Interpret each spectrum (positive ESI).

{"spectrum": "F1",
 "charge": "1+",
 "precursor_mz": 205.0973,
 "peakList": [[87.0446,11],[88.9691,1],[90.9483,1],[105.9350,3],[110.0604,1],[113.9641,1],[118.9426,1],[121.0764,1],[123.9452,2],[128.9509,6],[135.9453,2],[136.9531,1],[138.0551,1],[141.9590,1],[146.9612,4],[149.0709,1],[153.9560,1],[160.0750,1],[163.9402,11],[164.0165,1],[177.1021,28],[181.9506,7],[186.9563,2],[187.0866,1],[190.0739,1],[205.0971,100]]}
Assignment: Ion formula C11H13N2O2+; adduct and structure open. Confidence 0.92. Retention time: 187 s.

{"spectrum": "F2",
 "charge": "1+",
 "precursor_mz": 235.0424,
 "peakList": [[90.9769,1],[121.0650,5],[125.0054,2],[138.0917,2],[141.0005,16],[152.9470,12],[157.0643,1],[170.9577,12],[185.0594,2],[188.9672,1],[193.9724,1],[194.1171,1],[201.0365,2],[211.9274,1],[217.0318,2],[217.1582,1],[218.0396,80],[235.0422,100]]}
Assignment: Fragment formulas: 141.0005 C6H5O2S+, 121.0650 C8H9O+. Tentative composition C12H11O3S+. Confidence 0.76. Retention time: 226 s.

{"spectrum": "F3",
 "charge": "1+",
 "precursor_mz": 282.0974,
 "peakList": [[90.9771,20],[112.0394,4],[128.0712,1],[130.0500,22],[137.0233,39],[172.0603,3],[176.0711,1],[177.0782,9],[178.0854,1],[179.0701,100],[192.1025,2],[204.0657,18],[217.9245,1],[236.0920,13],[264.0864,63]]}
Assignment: Fragments: 264.0864 C13H14NO5+, 179.0701 C10H11O3+, 137.0233 C7H5O3+. Tentative composition C13H16NO6+. Confidence 0.89. Retention time: 251 s.

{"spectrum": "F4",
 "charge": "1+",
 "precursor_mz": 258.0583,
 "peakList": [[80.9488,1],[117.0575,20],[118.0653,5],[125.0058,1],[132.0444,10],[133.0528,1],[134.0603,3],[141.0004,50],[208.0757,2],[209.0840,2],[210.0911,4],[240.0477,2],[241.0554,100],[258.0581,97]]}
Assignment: Assigned ions: 210.0911 C14H12NO+, 141.0004 C6H5O2S+, 132.0444 C8H6NO+, 118.0653 C8H8N+. C14H12NO2S+; most likely C14H11NO2S as [M+H]+. No structure assigned. Class: Indoles and derivatives. Confidence 0.93. Retention time: 261 s.
Ranked candidates for C14H11NO2S [M+H]+: 21% O=S(c1ccc(O)cc1)c1c[nH]c2ccccc12 (in silico) | 79% not listed

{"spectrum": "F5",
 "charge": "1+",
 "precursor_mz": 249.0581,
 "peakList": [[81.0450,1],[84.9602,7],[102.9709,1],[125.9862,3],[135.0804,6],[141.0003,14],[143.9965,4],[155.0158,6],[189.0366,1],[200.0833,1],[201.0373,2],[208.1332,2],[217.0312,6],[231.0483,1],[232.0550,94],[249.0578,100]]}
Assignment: Fragment formulas: 217.0312 C12H9O2S+, 155.0158 C7H7O2S+, 141.0003 C6H5O2S+, 135.0804 C9H11O+. Precursor ion composition C13H13O3S+; no structure assigned. Retention time: 282 s.

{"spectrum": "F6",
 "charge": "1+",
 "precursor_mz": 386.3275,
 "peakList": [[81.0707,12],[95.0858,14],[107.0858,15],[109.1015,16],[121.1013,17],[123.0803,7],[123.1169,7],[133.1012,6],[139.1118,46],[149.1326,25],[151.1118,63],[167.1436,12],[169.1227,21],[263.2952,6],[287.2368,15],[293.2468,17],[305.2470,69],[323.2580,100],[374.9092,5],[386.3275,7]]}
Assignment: Tentative composition C22H44NO4+. Confidence 0.56. Retention time: 382 s.

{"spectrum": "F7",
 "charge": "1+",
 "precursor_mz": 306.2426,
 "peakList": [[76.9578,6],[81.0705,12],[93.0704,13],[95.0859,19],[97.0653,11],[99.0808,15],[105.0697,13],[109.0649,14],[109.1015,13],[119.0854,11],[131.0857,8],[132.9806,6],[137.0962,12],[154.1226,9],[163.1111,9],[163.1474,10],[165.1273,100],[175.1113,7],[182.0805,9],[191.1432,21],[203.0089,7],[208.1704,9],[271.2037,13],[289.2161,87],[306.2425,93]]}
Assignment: Fragment formulas: 289.2161 C19H29O2+, 191.1432 C13H19O+, 165.1273 C11H17O+. Tentative composition C19H32NO2+. Confidence 0.90. Retention time: 404 s.

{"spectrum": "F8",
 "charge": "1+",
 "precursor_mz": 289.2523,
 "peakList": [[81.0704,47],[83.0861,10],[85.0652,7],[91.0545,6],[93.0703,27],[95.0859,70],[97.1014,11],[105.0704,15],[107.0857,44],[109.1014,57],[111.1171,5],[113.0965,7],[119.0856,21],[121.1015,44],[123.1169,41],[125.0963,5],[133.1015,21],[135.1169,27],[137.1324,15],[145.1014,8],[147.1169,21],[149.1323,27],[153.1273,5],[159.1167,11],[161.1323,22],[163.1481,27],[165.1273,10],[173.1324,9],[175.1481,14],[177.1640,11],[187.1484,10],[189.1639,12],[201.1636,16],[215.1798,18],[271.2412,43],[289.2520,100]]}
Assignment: Peaks explained: 109.1014 C8H13+, 95.0859 C7H11+. Ion formula C20H33O+; adduct and structure open. Confidence 1.00. Retention time: 404 s.

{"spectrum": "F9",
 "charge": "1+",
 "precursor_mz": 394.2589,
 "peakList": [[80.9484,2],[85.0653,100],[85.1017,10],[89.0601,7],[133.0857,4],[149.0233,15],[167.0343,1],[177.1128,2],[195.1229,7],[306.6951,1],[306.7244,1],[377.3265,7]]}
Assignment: Assigned ions: 149.0233 C8H5O3+, 85.0653 C5H9O+. C22H36NO5+; most likely C22H32O5 as [M+NH4]+. No structure assigned. Class: Benzene and substituted derivatives. Confidence 0.90. Retention time: 420 s.
Ranked candidates for C22H32O5 [M+NH4]+: 31% 1-O-nonyl 2-O-(oxolan-2-ylmethyl) benzene-1,2-dicarboxylate, CCCCCCCCCOC(=O)c1ccccc1C(=O)OCC1CCCO1 | 69% not listed

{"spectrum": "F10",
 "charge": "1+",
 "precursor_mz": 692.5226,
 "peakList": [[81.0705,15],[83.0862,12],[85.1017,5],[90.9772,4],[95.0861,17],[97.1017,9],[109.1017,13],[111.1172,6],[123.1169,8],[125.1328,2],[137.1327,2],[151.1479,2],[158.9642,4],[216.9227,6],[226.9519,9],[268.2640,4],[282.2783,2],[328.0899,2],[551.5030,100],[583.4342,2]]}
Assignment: Fragment formulas: 551.5030 C35H67O4+, 95.0861 C7H11+, 81.0705 C6H9+. PE 32:0, C37H74NO8P, [M+H]+; phosphatidylethanolamine by its class-specific fragments. Retention time: 536 s.

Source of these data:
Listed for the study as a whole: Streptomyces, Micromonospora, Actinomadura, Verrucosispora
Acquired on: Q Exactive
This injection: medium: medium A1; material: bacterial culture crude extract; method: Q Exactive, C18, positive mode; extract: ethyl acetate; strain: PTE-038; time: 7 days
Data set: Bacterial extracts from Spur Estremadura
